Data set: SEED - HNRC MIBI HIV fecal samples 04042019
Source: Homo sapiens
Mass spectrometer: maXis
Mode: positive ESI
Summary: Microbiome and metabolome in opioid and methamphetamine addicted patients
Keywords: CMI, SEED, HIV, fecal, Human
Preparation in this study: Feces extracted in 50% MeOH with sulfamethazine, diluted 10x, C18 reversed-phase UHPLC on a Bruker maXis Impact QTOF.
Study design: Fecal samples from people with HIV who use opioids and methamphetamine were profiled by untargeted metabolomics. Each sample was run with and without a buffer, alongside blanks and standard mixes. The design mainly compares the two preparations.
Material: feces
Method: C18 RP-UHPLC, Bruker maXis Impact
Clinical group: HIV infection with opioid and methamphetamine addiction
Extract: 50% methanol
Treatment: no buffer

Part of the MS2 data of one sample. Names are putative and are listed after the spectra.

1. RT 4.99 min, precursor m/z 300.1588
(169.064;100) [C12H9O+ loss of C6H13NO2]
(141.069;59) [C11H9+ loss of C7H13NO3]
(215.071;28)
(131.048;19) [C9H7O+ loss of C9H15NO2]
(197.059;16) [C13H9O2+ loss of C5H13NO]
(187.074;15) [C12H11O2+ loss of C6H11NO]
(170.068;12)
(164.107;9) [C10H14NO+ loss of C8H8O2]
(112.074;6) [C6H10NO+ loss of C12H12O2]
(142.075;6)
(115.053;4) [C9H7+ loss of C9H15NO3]
(180.105;4)
(229.131;4)
(120.079;4)
2. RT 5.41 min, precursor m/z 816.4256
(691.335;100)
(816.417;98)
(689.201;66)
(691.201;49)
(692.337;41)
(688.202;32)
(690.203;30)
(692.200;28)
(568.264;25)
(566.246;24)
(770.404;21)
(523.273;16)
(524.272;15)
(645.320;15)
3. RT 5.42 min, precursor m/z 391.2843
(355.264;100)
(327.268;77) [C23H35O+ loss of CH2O2 + H2O]
(309.258;72)
(147.117;70) [C11H15+]
(161.132;62) [C12H17+]
(215.180;61) [C16H23+ loss of C8H16O4]
(133.101;48) [C10H13+]
(337.252;43) [C24H33O+ loss of 3 H2O]
(159.117;43) [C12H15+]
(213.163;41) [C16H21+ loss of C8H18O4]
(199.148;40) [C15H19+ loss of C9H20O4]
(201.164;40)
(145.101;39) [C11H13+]
(107.085;31) [C8H11+]

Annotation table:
1 (300.1588): The ion is C18H22NO3+.
2 (816.4256): Unknown.
3 (391.2843): Putatively 12-Ketolithocholic acid (C24H38O4, [M+H]+): CC(CCC(=O)O)C1CCC2C3CCC4CC(O)CCC4(C)C3CC(=O)C12C
